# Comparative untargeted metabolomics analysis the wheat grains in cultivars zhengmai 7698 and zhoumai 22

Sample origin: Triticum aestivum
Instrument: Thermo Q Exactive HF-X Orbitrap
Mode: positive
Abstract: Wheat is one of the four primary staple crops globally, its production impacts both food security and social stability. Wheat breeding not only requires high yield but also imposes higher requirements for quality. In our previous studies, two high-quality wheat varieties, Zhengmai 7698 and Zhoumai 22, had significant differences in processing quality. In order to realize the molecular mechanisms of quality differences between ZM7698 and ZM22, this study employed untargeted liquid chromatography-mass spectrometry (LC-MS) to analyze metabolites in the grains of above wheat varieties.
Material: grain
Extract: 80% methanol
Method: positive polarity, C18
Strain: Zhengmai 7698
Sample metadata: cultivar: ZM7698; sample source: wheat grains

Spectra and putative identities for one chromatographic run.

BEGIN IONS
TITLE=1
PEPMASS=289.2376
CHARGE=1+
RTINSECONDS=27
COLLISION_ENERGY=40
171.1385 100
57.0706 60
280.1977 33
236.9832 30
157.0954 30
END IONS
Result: The ion is C16H33O4+.
Possible structures for C16H32O4 [M+H]+ (probability): 2-(2-butoxyethoxy)ethyl octanoate, CCCCCCCC(=O)OCCOCCOCCCC: 28%; 2-(2-butoxyethoxy)ethyl 2-ethyl-4-methylpentanoate, CCCCOCCOCCOC(=O)C(CC)CC(C)C: 4%; none of these: 68%
Peak assignments: 171.1385 = C10H19O2+ loss of C6H14O2; 57.0706 = C4H9+

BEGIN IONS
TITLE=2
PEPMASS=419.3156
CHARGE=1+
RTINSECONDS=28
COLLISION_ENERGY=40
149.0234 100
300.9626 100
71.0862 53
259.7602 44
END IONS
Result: The ion is C26H43O4+. Likely class: Benzene and substituted derivatives.
Possible structures for C26H42O4 [M+H]+ (probability): Diisononyl phthalate, CC(C)CCCCCCOC(=O)c1ccccc1C(=O)OCCCCCCC(C)C: 30%; Octyl decyl phthalate, CCCCCCCCCCOC(=O)c1ccccc1C(=O)OCCCCCCCC: 6%; bis(4,5-dimethylheptyl) benzene-1,2-dicarboxylate, CCC(C)C(C)CCCOC(=O)c1ccccc1C(=O)OCCCC(C)C(C)CC: 5%; Dinonyl phthalate, CCCCCCCCCOC(=O)c1ccccc1C(=O)OCCCCCCCCC: 4%; none of these: 55%
Peak assignments: 149.0234 = C8H5O3+; 71.0862 = C5H11+

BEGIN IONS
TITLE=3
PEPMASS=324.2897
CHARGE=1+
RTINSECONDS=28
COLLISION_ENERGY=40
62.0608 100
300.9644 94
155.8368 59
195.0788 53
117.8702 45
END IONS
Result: N-acylethanolamine; NAE 18:2; C20H37NO2; [M+H]+.
Peak assignments: 62.0608 = C2H8NO+

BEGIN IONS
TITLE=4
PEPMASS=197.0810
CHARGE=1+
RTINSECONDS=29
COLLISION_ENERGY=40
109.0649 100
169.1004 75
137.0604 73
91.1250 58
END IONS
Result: The ion is C10H13O4+.
Peak assignments: 137.0604 = C8H9O2+ loss of C2H4O2; 109.0649 = C7H9O+ loss of C3H4O3

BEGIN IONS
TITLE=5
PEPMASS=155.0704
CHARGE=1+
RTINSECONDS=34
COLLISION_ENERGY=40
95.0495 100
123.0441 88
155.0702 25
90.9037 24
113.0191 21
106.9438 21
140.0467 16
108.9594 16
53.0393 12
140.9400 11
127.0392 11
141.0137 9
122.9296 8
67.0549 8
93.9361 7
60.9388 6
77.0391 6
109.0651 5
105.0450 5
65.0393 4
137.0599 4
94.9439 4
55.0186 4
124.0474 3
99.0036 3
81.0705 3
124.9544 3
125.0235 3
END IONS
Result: The ion is C8H11O3+. Possibly formed in the source.
Peak assignments: 155.0702 = C8H11O3+ (precursor); 140.0467 = C7H8O3+•; 137.0599 = C8H9O2+ loss of H2O; 127.0392 = C6H7O3+ loss of C2H4; 123.0441 = C7H7O2+ loss of CH4O; 109.0651 = C7H9O+ loss of CH2O2; 95.0495 = C6H7O+ loss of C2H4O2; 77.0391 = C6H5+ loss of C2H6O3; 67.0549 = C5H7+ loss of C3H4O3; 65.0393 = C5H5+ loss of C3H6O3; 53.0393 = C4H5+ loss of C4H6O3

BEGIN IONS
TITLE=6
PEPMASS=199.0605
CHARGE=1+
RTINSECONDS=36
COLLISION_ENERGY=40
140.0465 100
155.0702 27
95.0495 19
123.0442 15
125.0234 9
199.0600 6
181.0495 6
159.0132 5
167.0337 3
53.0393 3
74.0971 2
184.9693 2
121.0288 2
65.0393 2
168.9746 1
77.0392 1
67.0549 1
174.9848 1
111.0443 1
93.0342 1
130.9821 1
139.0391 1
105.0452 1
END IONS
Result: [M+H]+, C9H10O5, COc1cc(C(=O)O)cc(OC)c1O, Syringic acid [level 2].
Peak assignments: 199.0600 = C9H11O5+ (precursor); 181.0495 = C9H9O4+ loss of H2O; 167.0337 = C8H7O4+ loss of CH4O; 155.0702 = C8H11O3+ loss of CO2; 140.0465 = C7H8O3+•; 139.0391 = C7H7O3+ loss of C2H4O2; 125.0234 = C6H5O3+ loss of C3H6O2; 123.0442 = C7H7O2+ loss of C2H4O3; 121.0288 = C7H5O2+ loss of C2H6O3; 95.0495 = C6H7O+ loss of C3H4O4; 77.0392 = C6H5+ phenyl; 67.0549 = C5H7+ loss of C4H4O5; 65.0393 = C5H5+ loss of C4H6O5

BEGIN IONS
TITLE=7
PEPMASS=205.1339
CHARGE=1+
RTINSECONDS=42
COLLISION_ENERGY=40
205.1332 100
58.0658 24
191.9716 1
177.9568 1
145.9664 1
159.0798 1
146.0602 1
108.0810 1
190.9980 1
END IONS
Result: Likely formula C12H16N2O ([M+H]+, ion C12H17N2O+).
Possible structures for C12H16N2O [M+H]+ (probability): N-Methylcytisine, CN1CC2CC(C1)c1cccc(=O)n1C2: 49%; none of these: 51%
Peak assignments: 205.1332 = C12H17N2O+ (precursor); 58.0658 = C3H8N+ loss of C9H9NO

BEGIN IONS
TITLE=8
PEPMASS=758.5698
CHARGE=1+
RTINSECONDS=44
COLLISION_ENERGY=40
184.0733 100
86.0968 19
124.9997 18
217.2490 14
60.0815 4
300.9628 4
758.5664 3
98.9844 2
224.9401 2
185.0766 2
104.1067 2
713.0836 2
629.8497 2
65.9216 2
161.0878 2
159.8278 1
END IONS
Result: [M+H]+ of PC 34:2, C42H80NO8P (rule-based lipid annotation).
Peak assignments: 758.5664 = C42H81NO8P+ (precursor); 184.0733 = C5H15NO4P+; 124.9997 = C2H6O4P+; 86.0968 = C5H12N+; 60.0815 = C3H10N+

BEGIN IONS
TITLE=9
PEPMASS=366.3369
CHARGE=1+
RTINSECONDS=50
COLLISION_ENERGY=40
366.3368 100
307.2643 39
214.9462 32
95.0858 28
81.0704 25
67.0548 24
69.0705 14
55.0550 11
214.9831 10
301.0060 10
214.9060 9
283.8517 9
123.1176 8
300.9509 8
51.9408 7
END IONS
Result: The ion is C23H44NO2+.
Peak assignments: 366.3368 = C23H44NO2+ (precursor); 307.2643 = C20H35O2+ loss of C3H9N; 123.1176 = C9H15+; 95.0858 = C7H11+; 81.0704 = C6H9+; 69.0705 = C5H9+; 67.0548 = C5H7+; 55.0550 = C4H7+

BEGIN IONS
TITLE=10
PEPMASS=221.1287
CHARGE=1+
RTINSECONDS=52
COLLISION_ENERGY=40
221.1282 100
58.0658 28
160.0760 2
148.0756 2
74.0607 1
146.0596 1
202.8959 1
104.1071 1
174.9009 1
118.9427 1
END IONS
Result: Likely formula C12H16N2O2 ([M+H]+, ion C12H17N2O2+).
Possible structures for C12H16N2O2 [M+H]+ (probability): O=c1cccc2n1CC1CC2CN(CO)C1: 46%; C[N+]1([O-])CC2CC(C1)c1cccc(=O)n1C2: 3%; none of these: 51%
Peak assignments: 221.1282 = C12H17N2O2+ (precursor); 160.0760 = C10H10NO+ loss of C2H7NO; 148.0756 = C9H10NO+ loss of C3H7NO; 58.0658 = C3H8N+ loss of C9H9NO2

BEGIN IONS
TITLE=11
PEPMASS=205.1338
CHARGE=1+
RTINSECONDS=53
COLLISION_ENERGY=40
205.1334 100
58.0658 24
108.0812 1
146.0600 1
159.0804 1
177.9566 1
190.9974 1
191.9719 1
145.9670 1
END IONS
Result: Likely formula C12H16N2O ([M+H]+, ion C12H17N2O+).
Possible structures for C12H16N2O [M+H]+ (probability): N-Methylcytisine, CN1CC2CC(C1)c1cccc(=O)n1C2: 49%; none of these: 51%
Peak assignments: 205.1334 = C12H17N2O+ (precursor); 58.0658 = C3H8N+ loss of C9H9NO

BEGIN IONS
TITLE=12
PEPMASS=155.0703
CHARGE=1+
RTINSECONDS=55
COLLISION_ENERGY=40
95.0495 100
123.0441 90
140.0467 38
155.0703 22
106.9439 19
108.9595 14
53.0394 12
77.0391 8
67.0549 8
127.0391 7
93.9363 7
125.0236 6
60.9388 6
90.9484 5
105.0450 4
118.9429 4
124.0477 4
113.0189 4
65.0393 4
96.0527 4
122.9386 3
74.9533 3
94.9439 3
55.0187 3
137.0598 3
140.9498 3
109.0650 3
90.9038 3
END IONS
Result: The ion is C8H11O3+. Possibly formed in the source.
Peak assignments: 155.0703 = C8H11O3+ (precursor); 140.0467 = C7H8O3+•; 127.0391 = C6H7O3+ loss of C2H4; 125.0236 = C6H5O3+ loss of C2H6; 123.0441 = C7H7O2+ loss of CH4O; 95.0495 = C6H7O+ loss of C2H4O2; 77.0391 = C6H5+ loss of C2H6O3; 67.0549 = C5H7+ loss of C3H4O3; 53.0394 = C4H5+ loss of C4H6O3

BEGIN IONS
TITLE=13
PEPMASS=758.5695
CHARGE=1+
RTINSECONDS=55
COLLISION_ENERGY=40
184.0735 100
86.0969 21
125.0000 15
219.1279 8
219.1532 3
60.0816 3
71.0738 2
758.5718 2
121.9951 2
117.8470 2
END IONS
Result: Lipid: PC 34:2 (C42H80NO8P, [M+H]+). Only the total of carbons and double bonds is known.
Peak assignments: 758.5718 = C42H81NO8P+ (precursor); 184.0735 = C5H15NO4P+; 125.0000 = C2H6O4P+; 86.0969 = C5H12N+

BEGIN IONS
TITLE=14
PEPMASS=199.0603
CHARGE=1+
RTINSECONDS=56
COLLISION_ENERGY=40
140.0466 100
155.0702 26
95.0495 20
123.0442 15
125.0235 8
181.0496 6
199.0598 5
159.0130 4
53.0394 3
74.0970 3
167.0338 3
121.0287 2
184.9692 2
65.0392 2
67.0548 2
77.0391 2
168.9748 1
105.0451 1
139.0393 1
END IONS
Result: C9H10O5, seen as [M+H]+. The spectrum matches Syringic acid, COc1cc(C(=O)O)cc(OC)c1O (MSI level 2).
Peak assignments: 199.0598 = C9H11O5+ (precursor); 181.0496 = C9H9O4+ loss of H2O; 167.0338 = C8H7O4+ loss of CH4O; 155.0702 = C8H11O3+ loss of CO2; 140.0466 = C7H8O3+•; 139.0393 = C7H7O3+ loss of C2H4O2; 125.0235 = C6H5O3+ loss of C3H6O2; 123.0442 = C7H7O2+ loss of C2H4O3; 121.0287 = C7H5O2+ loss of C2H6O3; 95.0495 = C6H7O+ loss of C3H4O4; 77.0391 = C6H5+ phenyl; 67.0548 = C5H7+ loss of C4H4O5; 65.0392 = C5H5+ loss of C4H6O5

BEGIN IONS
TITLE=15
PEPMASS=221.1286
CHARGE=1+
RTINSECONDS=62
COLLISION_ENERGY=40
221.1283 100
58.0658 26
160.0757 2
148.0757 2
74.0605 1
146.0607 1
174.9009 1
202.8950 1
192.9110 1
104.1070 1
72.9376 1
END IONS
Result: Likely formula C12H16N2O2 ([M+H]+, ion C12H17N2O2+).
Possible structures for C12H16N2O2 [M+H]+ (probability): O=c1cccc2n1CC1CC2CN(CO)C1: 46%; C[N+]1([O-])CC2CC(C1)c1cccc(=O)n1C2: 3%; none of these: 51%
Peak assignments: 221.1283 = C12H17N2O2+ (precursor); 160.0757 = C10H10NO+ loss of C2H7NO; 148.0757 = C9H10NO+ loss of C3H7NO; 58.0658 = C3H8N+ loss of C9H9NO2

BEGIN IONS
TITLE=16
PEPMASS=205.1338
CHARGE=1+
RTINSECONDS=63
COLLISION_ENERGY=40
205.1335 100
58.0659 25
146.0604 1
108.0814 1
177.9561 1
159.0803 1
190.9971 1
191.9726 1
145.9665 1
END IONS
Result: Likely formula C12H16N2O ([M+H]+, ion C12H17N2O+).
Possible structures for C12H16N2O [M+H]+ (probability): N-Methylcytisine, CN1CC2CC(C1)c1cccc(=O)n1C2: 49%; none of these: 51%
Peak assignments: 205.1335 = C12H17N2O+ (precursor); 58.0659 = C3H8N+ loss of C9H9NO

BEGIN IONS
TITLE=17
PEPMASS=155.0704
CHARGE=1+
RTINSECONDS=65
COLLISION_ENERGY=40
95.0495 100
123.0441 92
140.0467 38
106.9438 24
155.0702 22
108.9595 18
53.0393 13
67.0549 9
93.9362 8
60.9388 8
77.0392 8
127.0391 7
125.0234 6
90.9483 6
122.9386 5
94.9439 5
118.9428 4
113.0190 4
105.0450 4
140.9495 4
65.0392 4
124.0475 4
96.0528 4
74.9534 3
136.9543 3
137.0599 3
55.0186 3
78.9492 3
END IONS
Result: The ion is C8H11O3+. Possibly formed in the source.
Peak assignments: 155.0702 = C8H11O3+ (precursor); 140.0467 = C7H8O3+•; 127.0391 = C6H7O3+ loss of C2H4; 125.0234 = C6H5O3+ loss of C2H6; 123.0441 = C7H7O2+ loss of CH4O; 95.0495 = C6H7O+ loss of C2H4O2; 77.0392 = C6H5+ loss of C2H6O3; 67.0549 = C5H7+ loss of C3H4O3; 53.0393 = C4H5+ loss of C4H6O3

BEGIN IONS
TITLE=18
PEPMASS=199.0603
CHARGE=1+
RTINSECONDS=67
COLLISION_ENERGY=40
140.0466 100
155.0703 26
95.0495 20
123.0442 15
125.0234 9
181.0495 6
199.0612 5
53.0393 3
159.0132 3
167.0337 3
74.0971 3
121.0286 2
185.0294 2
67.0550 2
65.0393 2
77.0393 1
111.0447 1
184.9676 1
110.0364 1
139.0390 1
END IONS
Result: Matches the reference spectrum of Syringic acid. Formula C9H10O5, ion [M+H]+, structure O(C)c1cc(C(=O)O)cc(OC)c1O.
Peak assignments: 199.0612 = C9H11O5+ (precursor); 181.0495 = C9H9O4+ loss of H2O; 167.0337 = C8H7O4+ loss of CH4O; 155.0703 = C8H11O3+ loss of CO2; 140.0466 = C7H8O3+•; 139.0390 = C7H7O3+ loss of C2H4O2; 125.0234 = C6H5O3+ loss of C3H6O2; 123.0442 = C7H7O2+ loss of C2H4O3; 121.0286 = C7H5O2+ loss of C2H6O3; 95.0495 = C6H7O+ loss of C3H4O4; 77.0393 = C6H5+ phenyl; 67.0550 = C5H7+ loss of C4H4O5; 65.0393 = C5H5+ loss of C4H6O5

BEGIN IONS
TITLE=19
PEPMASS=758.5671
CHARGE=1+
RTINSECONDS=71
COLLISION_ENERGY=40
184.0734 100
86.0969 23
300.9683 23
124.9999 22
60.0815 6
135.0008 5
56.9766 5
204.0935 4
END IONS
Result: Lipid: PC 34:2 (C42H80NO8P, [M+H]+). Sum composition; the individual chains are not resolved.
Peak assignments: 184.0734 = C5H15NO4P+; 124.9999 = C2H6O4P+; 86.0969 = C5H12N+; 60.0815 = C3H10N+

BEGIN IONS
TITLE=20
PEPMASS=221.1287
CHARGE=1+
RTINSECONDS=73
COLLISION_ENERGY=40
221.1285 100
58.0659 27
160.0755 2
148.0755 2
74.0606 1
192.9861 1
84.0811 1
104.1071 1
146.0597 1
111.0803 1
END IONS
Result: Likely formula C12H16N2O2 ([M+H]+, ion C12H17N2O2+).
Possible structures for C12H16N2O2 [M+H]+ (probability): O=c1cccc2n1CC1CC2CN(CO)C1: 46%; C[N+]1([O-])CC2CC(C1)c1cccc(=O)n1C2: 3%; none of these: 51%
Peak assignments: 221.1285 = C12H17N2O2+ (precursor); 160.0755 = C10H10NO+ loss of C2H7NO; 148.0755 = C9H10NO+ loss of C3H7NO; 74.0606 = C3H8NO+ loss of C9H9NO; 58.0659 = C3H8N+ loss of C9H9NO2

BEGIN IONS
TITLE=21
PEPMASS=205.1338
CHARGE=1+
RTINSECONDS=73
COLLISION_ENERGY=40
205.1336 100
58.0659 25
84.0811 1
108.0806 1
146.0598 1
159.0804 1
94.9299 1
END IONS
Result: Likely formula C12H16N2O ([M+H]+, ion C12H17N2O+).
Possible structures for C12H16N2O [M+H]+ (probability): N-Methylcytisine, CN1CC2CC(C1)c1cccc(=O)n1C2: 49%; none of these: 51%
Peak assignments: 205.1336 = C12H17N2O+ (precursor); 84.0811 = C5H10N+ loss of C7H7NO; 58.0659 = C3H8N+ loss of C9H9NO

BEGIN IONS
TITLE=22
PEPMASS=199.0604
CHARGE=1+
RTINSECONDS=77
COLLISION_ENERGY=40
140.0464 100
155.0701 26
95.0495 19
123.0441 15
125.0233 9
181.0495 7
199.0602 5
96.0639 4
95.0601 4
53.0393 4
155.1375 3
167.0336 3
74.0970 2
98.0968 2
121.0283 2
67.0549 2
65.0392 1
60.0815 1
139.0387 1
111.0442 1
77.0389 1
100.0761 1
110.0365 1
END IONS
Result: Syringic acid, C9H10O5, [M+H]+, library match (level 2). SMILES COc1cc(C(=O)O)cc(OC)c1O.
Peak assignments: 199.0602 = C9H11O5+ (precursor); 181.0495 = C9H9O4+ loss of H2O; 167.0336 = C8H7O4+ loss of CH4O; 155.0701 = C8H11O3+ loss of CO2; 140.0464 = C7H8O3+•; 139.0387 = C7H7O3+ loss of C2H4O2; 125.0233 = C6H5O3+ loss of C3H6O2; 123.0441 = C7H7O2+ loss of C2H4O3; 121.0283 = C7H5O2+ loss of C2H6O3; 95.0495 = C6H7O+ loss of C3H4O4; 77.0389 = C6H5+ phenyl; 67.0549 = C5H7+ loss of C4H4O5; 65.0392 = C5H5+ loss of C4H6O5
